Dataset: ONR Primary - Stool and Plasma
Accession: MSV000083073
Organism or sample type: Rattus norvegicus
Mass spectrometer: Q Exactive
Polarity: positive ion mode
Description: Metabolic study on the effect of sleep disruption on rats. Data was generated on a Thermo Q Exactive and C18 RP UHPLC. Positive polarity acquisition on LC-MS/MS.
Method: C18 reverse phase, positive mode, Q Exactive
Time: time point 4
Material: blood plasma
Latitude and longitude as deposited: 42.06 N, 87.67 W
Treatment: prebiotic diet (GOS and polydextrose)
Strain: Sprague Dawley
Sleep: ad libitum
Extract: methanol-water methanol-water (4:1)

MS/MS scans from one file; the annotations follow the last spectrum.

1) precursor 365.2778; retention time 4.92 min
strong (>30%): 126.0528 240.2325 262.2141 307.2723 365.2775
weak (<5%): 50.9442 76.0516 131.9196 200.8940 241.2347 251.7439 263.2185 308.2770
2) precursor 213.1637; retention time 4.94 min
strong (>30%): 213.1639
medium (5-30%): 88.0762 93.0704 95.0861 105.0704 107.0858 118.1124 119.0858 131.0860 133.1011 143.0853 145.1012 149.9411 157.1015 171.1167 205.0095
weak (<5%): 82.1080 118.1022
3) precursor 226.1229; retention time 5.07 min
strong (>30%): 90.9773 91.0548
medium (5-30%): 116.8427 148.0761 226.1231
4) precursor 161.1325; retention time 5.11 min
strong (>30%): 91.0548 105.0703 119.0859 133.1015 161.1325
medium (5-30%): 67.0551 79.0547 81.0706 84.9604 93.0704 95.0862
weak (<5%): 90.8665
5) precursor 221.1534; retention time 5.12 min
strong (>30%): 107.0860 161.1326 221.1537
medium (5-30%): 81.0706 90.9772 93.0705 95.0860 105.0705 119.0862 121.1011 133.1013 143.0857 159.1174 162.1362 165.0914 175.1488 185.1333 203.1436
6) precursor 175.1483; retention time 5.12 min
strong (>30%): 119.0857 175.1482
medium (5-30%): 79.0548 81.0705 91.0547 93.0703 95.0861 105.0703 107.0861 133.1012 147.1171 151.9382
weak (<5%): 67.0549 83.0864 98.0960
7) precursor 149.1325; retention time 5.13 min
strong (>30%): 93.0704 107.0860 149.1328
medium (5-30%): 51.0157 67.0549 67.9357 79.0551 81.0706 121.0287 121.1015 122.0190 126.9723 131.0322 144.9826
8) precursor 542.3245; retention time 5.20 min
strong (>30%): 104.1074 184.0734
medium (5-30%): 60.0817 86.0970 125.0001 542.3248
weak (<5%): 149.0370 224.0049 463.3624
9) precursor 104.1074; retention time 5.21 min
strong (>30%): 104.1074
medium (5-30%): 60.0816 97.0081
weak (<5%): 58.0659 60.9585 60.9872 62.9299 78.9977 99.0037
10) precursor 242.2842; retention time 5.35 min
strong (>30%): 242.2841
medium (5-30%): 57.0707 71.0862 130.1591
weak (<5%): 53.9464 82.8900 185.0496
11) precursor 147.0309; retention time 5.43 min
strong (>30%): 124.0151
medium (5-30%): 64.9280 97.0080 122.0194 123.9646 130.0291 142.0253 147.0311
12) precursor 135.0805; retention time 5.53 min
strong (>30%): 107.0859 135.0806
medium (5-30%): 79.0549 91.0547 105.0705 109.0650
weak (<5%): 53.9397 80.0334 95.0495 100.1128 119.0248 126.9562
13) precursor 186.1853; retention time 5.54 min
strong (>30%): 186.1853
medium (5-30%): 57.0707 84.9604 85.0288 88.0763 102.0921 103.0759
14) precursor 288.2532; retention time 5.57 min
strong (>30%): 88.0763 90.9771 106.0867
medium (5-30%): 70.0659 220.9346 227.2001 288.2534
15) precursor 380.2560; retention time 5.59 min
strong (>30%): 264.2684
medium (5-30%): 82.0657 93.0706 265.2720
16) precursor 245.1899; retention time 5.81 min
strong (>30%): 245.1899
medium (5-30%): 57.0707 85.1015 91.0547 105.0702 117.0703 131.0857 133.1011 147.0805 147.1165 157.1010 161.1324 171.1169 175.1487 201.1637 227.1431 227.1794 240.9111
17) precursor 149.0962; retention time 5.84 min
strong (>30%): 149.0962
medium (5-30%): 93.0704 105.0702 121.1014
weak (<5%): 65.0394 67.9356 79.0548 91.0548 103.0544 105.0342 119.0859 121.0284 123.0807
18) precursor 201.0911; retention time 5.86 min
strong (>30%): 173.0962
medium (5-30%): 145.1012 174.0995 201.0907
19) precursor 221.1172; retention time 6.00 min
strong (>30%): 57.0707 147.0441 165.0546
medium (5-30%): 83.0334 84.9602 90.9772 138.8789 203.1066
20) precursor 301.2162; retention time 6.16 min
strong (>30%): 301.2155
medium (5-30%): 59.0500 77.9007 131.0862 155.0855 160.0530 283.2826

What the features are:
1 (365.2778): Lauramidopropyl betaine, CCCCCCCCCCCC(=O)NCCC[N+](C)(C)CC(=O)[O-] or a close isomer (C19H38N2O3, [M+Na]+). Likely class: Carboxylic acids and derivatives.
Possible structures for C19H38N2O3 [M+Na]+ (probability): Lauramidopropyl betaine, CCCCCCCCCCCC(=O)NCCC[N+](C)(C)CC(=O)[O-]: 93%; other: 7%
Assigned peaks: 126.0528 C4H9NNaO2+; 240.2325 C15H30NO+ (loss of C4H8NNaO2); 262.2141 C15H29NNaO+ (loss of C4H9NO2); 307.2723 C17H36N2NaO+ (loss of C2H2O2); 365.2775 C19H38N2NaO3+ precursor
2 (213.1637): Composition C16H21+; not identified further.
Assigned peaks: 93.0704 C7H9+ (loss of C9H12); 95.0861 C7H11+ (loss of C9H10); 105.0704 C8H9+ (loss of C8H12); 107.0858 C8H11+ (loss of C8H10); 119.0858 C9H11+ (loss of C7H10); 131.0860 C10H11+ (loss of C6H10); 133.1011 C10H13+ (loss of C6H8); 143.0853 C11H11+ (loss of C5H10); 145.1012 C11H13+ (loss of C5H8); 157.1015 C12H13+ (loss of C4H8); 171.1167 C13H15+ (loss of C3H6); 213.1639 C16H21+ precursor
3 (226.1229): Composition C15H16NO+; not identified further.
Assigned peaks: 91.0548 C7H7+ (loss of C8H9NO); 148.0761 C9H10NO+ (loss of C6H6); 226.1231 C15H16NO+ precursor
4 (161.1325): Composition C12H17+; not identified further.
Assigned peaks: 67.0551 C5H7+ (loss of C7H10); 79.0547 C6H7+ (loss of C6H10); 81.0706 C6H9+ (loss of C6H8); 91.0548 C7H7+ (loss of C5H10); 93.0704 C7H9+ (loss of C5H8); 95.0862 C7H11+ (loss of C5H6); 105.0703 C8H9+ (loss of C4H8); 119.0859 C9H11+ (loss of C3H6); 133.1015 C10H13+ (loss of C2H4); 161.1325 C12H17+ precursor
5 (221.1534): Likely formula C14H20O2 ([M+H]+, ion C14H21O2+).
Assigned peaks: 81.0706 C6H9+ (loss of C8H12O2); 93.0705 C7H9+ (loss of C7H12O2); 95.0860 C7H11+ (loss of C7H10O2); 105.0705 C8H9+ (loss of C6H12O2); 107.0860 C8H11+ (loss of C6H10O2); 119.0862 C9H11+ (loss of C5H10O2); 121.1011 C9H13+ (loss of C5H8O2); 133.1013 C10H13+ (loss of C4H8O2); 143.0857 C11H11+ (loss of C3H10O2); 159.1174 C12H15+ (loss of C2H6O2); 161.1326 C12H17+ (loss of C2H4O2); 165.0914 C10H13O2+ (loss of C4H8); 175.1488 C13H19+ (loss of CH2O2); 185.1333 C14H17+ (loss of 2 H2O); 203.1436 C14H19O+ (loss of H2O); 221.1537 C14H21O2+ precursor
6 (175.1483): Composition C13H19+; not identified further.
Assigned peaks: 67.0549 C5H7+ (loss of C8H12); 79.0548 C6H7+ (loss of C7H12); 81.0705 C6H9+ (loss of C7H10); 83.0864 C6H11+ (loss of C7H8); 91.0547 C7H7+ (loss of C6H12); 93.0703 C7H9+ (loss of C6H10); 95.0861 C7H11+ (loss of C6H8); 105.0703 C8H9+ (loss of C5H10); 107.0861 C8H11+ (loss of C5H8); 119.0857 C9H11+ (loss of C4H8); 133.1012 C10H13+ (loss of C3H6); 147.1171 C11H15+ (loss of C2H4); 175.1482 C13H19+ precursor
7 (149.1325): Composition C11H17+; not identified further.
Assigned peaks: 67.0549 C5H7+ (loss of C6H10); 79.0551 C6H7+ (loss of C5H10); 81.0706 C6H9+ (loss of C5H8); 93.0704 C7H9+ (loss of C4H8); 107.0860 C8H11+ (loss of C3H6); 121.1015 C9H13+ (loss of C2H4); 149.1328 C11H17+ precursor
8 (542.3245): lysophosphatidylcholine; LPC 20:5; C28H48NO7P; [M+H]+.
Assigned peaks: 60.0817 C3H10N+; 86.0970 C5H12N+; 104.1074 C5H14NO+; 125.0001 C2H6O4P+; 149.0370 C5H10O3P+; 184.0734 C5H15NO4P+; 542.3248 C28H49NO7P+ precursor
9 (104.1074): Composition C5H14NO+; not identified further. Likely class: Organonitrogen compounds. Possibly formed in the source.
Assigned peaks: 58.0659 C3H8N+ (loss of C2H6O); 60.0816 C3H10N+ (loss of C2H4O); 104.1074 C5H14NO+ precursor
10 (242.2842): Composition C16H36N+; not identified further. Likely class: Organonitrogen compounds.
Assigned peaks: 57.0707 C4H9+ (loss of C12H27N); 71.0862 C5H11+ (loss of C11H25N); 130.1591 C8H20N+ (loss of C8H16); 242.2841 C16H36N+ precursor
11 (147.0309): No annotation.
12 (135.0805): Composition C9H11O+; not identified further. Likely class: Benzene and substituted derivatives.
Assigned peaks: 79.0549 C6H7+ (loss of C3H4O); 91.0547 C7H7+ (loss of C2H4O); 95.0495 C6H7O+ (loss of C3H4); 105.0705 C8H9+ (loss of CH2O); 107.0859 C8H11+ (loss of CO); 109.0650 C7H9O+ (loss of C2H2); 135.0806 C9H11O+ precursor
13 (186.1853): Likely formula C11H23NO ([M+H]+, ion C11H24NO+).
Possible structures for C11H23NO [M+H]+ (probability): undecanamide, CCCCCCCCCCC(N)=O: 30%; N-methyldecanamide, CCCCCCCCCC(=O)NC: 3%; N-ethylnonanamide, CCCCCCCCC(=O)NCC: 3%; other: 64%
Assigned peaks: 57.0707 C4H9+ (loss of C7H15NO); 88.0763 C4H10NO+ (loss of C7H14); 102.0921 C5H12NO+ (loss of C6H12); 186.1853 C11H24NO+ precursor
14 (288.2532): Lauryl diethanolamide, CCCCCCCCCCCC(=O)N(CCO)CCO or a close isomer (C16H33NO3, [M+H]+). Likely class: Fatty Acyls.
Possible structures for C16H33NO3 [M+H]+ (probability): Lauryl diethanolamide, CCCCCCCCCCCC(=O)N(CCO)CCO: 95%; other: 5%
Assigned peaks: 70.0659 C4H8N+; 88.0763 C4H10NO+; 106.0867 C4H12NO2+ (loss of C12H22O); 288.2534 C16H34NO3+ precursor
15 (380.2560): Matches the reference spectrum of SPBP 18:1;O2: C18H38NO5P, ion [M+H]+. Belongs to sphingoid base phosphate.
Assigned peaks: 82.0657 C5H8N+; 93.0706 C7H9+
16 (245.1899): Composition C17H25O+; not identified further.
Possible structures for C17H26O2 [M+H-H2O]+ (probability): 5-(4-hexylphenyl)pentanoic acid, CCCCCCc1ccc(CCCCC(=O)O)cc1: 6%; 6-(4-pentylphenyl)hexanoic acid, CCCCCc1ccc(CCCCCC(=O)O)cc1: 5%; other: 89%
Assigned peaks: 57.0707 C4H9+ (loss of C13H16O); 85.1015 C6H13+ (loss of C11H12O); 91.0547 C7H7+ (loss of C10H18O); 105.0702 C8H9+ (loss of C9H16O); 117.0703 C9H9+ (loss of C8H16O); 131.0857 C10H11+ (loss of C7H14O); 133.1011 C10H13+ (loss of C7H12O); 147.0805 C10H11O+ (loss of C7H14); 147.1165 C11H15+ (loss of C6H10O); 157.1010 C12H13+ (loss of C5H12O); 161.1324 C12H17+ (loss of C5H8O); 171.1169 C13H15+ (loss of C4H10O); 175.1487 C13H19+ (loss of C4H6O); 201.1637 C15H21+ (loss of C2H4O); 227.1794 C17H23+ (loss of H2O); 245.1899 C17H25O+ precursor
17 (149.0962): Composition C10H13O+; not identified further.
Assigned peaks: 65.0394 C5H5+ (loss of C5H8O); 79.0548 C6H7+ (loss of C4H6O); 91.0548 C7H7+ (loss of C3H6O); 93.0704 C7H9+ (loss of C3H4O); 103.0544 C8H7+ (loss of C2H6O); 105.0342 C7H5O+ (loss of C3H8); 105.0702 C8H9+ (loss of C2H4O); 119.0859 C9H11+ (loss of CH2O); 121.1014 C9H13+ (loss of CO); 123.0807 C8H11O+ (loss of C2H2); 149.0962 C10H13O+ precursor
18 (201.0911): Composition C13H13O2+; not identified further.
Assigned peaks: 145.1012 C11H13+ (loss of C2O2); 173.0962 C12H13O+ (loss of CO); 201.0907 C13H13O2+ precursor
19 (221.1172): Likely formula C13H16O3 ([M+H]+, ion C13H17O3+). Likely class: Cinnamic acids and derivatives.
Possible structures for C13H16O3 [M+H]+ (probability): 3-(3-tert-butyl-4-hydroxyphenyl)prop-2-enoic acid, CC(C)(C)c1cc(C=CC(=O)O)ccc1O: 47%; 3-(4-butoxyphenyl)prop-2-enoic acid, CCCCOc1ccc(C=CC(=O)O)cc1: 6%; 3-(5-tert-butyl-2-hydroxyphenyl)prop-2-enoic acid, CC(C)(C)c1ccc(O)c(C=CC(=O)O)c1: 5%; 3-[4-(2-methylpropoxy)phenyl]prop-2-enoic acid, CC(C)COc1ccc(C=CC(=O)O)cc1: 4%; other: 38%
Assigned peaks: 57.0707 C4H9+ (loss of C9H8O3); 147.0441 C9H7O2+ (loss of C4H10O); 165.0546 C9H9O3+ (loss of C4H8); 203.1066 C13H15O2+ (loss of H2O)
20 (301.2162): Composition C20H29O2+; not identified further.
Possible structures for C20H28O2 [M+H]+ (probability): CC(CO)c1ccc2c(c1)CCC1C(C)(C)C(=O)CCC21C: 9%; CC(C)(O)c1ccc2c(c1)CCC1C(C)(C)C(=O)CCC21C: 6%; other: 85%
Assigned peaks: 59.0500 C3H7O+; 131.0862 C10H11+ (loss of C10H18O2); 155.0855 C12H11+ (loss of C8H18O2); 160.0530 C10H8O2+•; 301.2155 C20H29O2+ precursor
